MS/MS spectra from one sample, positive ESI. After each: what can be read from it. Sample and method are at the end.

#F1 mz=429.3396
strong (>30%): 411.324 [C28H43O2+ loss of H2O] 287.200 [C19H27O2+] 285.186 [C19H25O2+] 145.100 [C11H13+] 107.086 [C8H11+] 105.070 [C8H9+] 83.085 [C6H11+] 69.069 [C5H9+]
medium (5-30%): 427.319 410.314 409.307 393.313 [C28H41O+ loss of 2 H2O] 286.188 267.174 185.131 [C14H17+] 183.116 [C14H15+] 173.130 159.115 [C12H15+] 157.103 143.085 [C11H11+] 135.117 [C10H15+] 133.100 [C10H13+] 125.132 [C9H17+] 121.101 [C9H13+] 119.085 [C9H11+] 95.086 [C7H11+] 93.069 [C7H9+] 91.054 [C7H7+]
ID: Ion C28H45O3+, likely [M+H]+ of C28H44O3; structure open. Elutes at 657 s.
Ranked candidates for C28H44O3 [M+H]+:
- Ergosterol peroxide, CC(C)C(C)C=CC(C)C1CCC2C1(C)CCC1C23C=CC2(CC(O)CCC12C)OO3: 44%
- CC(C)C(C)C=CC(C)C1CCC2C3=CC(O)C45CC(O)CCC4(C)C3(CCC21C)O5: 17%
- C=C1CCC(O)CC1=CC=C1CCCC2(C)C1CC(O)(O)C2C(C)C=CC(C)C(C)C: 9%
- 3beta,5alpha-dihydroxyergosta-7,22-dien-6-one, CC(C)C(C)C=CC(C)C1CCC2C3=CC(=O)C4(O)CC(O)CCC4(C)C3CCC21C: 7%
- CC(C)C(C)C=CC(C)C1CCC2C3=CC(=O)C4CCCC(O)(O)C4(C)C3CCC21C: 4%
- not listed: 19%

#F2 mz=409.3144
strong (>30%): 409.309 [precursor] 391.298 [C28H39O+ loss of H2O] 267.175 [C19H23O+] 69.070 [C5H9+]
medium (5-30%): 392.303 366.288 365.283 [C26H37O+ loss of C2H4O] 363.304 [C27H39+ loss of CH2O2] 363.269 [C26H35O+ loss of C2H6O] 283.167 265.161 223.146 195.118 193.099 183.116 [C14H15+] 173.095 [C12H13O+] 169.101 [C13H13+] 157.100 155.084 [C12H11+] 145.101 [C11H13+] 143.085 [C11H11+] 125.133 [C9H17+] 123.117 [C9H15+] 117.068 107.087 105.069 [C8H9+] 95.085 [C7H11+] 83.085 [C6H11+]
ID: Ion formula C28H41O2+; adduct and structure open. Elutes at 663 s.
Ranked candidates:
- Ganodermaside B, CC(C)C(C)C=CC(C)C1CC(O)C2=C3C=CC4=CC(=O)CCC4(C)C3CCC21C as [M+H]+: 7%
- 3beta,5alpha,9alpha-trihydroxyergosta-7,22-dien-6-one, CC(C)C(C)C=CC(C)C1CCC2C3=CC(=O)C4(O)CC(O)CCC4(C)C3(O)CCC21C as [M+H-2H2O]+: 4%
- not listed: 89%

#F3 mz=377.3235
strong (>30%): 377.319 157.101 [C12H13+]
medium (5-30%): 251.181 197.132 [C15H17+] 183.117 [C14H15+] 159.116 [C12H15+] 158.104 155.086 142.077 [C11H10+•] 129.072 125.133 [C9H17+] 93.069 [C7H9+] 81.070 [C6H9+] 69.069 [C5H9+]
weak (<5%): 307.242 [C23H31+ loss of C5H10] 253.195 [C19H25+] 252.185 211.145 171.117 [C13H15+] 160.122 149.134 143.082 141.068 131.085 [C10H11+] 119.085 [C9H11+] 109.102 [C8H13+] 107.086 [C8H11+] 83.086 [C6H11+]
ID: Ion formula C28H41+; adduct and structure open. Elutes at 654 s.
Ranked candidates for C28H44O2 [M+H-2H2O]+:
- CC1=C(C=CC2=CCCC3(C)C2CCC3C(C)C=CC(C)C(C)C)CC(O)CC1O: 6%
- CC(C)C(C)C=CC(C)C1CCC2C3=C(CCC21C)C1(C)CCC(O)CC1(O)C=C3 (in silico): 5%
- not listed: 89%

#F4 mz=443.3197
strong (>30%): 443.315 [precursor] 425.306 [C28H41O3+ loss of H2O] 408.299 407.294 [C28H39O2+ loss of 2 H2O] 283.170 [C19H23O2+] 281.154 187.076 [C12H11O2+] 125.132 [C9H17+] 69.069 [C5H9+]
medium (5-30%): 427.321 426.307 409.306 337.214 301.181 [C19H25O3+] 257.191 [C18H25O+] 191.107 [C12H15O2+] 189.092 [C12H13O2+] 157.065 [C11H9O+] 149.133 [C11H17+] 145.100 [C11H13+] 143.070 [C7H11O3+] 135.116 [C10H15+] 121.101 [C9H13+] 109.102 [C8H13+] 107.085 [C8H11+] 95.085 [C7H11+] 83.085 [C6H11+] 81.069 [C6H9+]
ID: Ion formula C28H43O4+; adduct and structure open. Elutes at 656 s.

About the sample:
Organism: Stachybotrys
Acquired on: Xevo G2 Q-Tof
Dataset: Stachybotrys at
Keywords: spirolactans
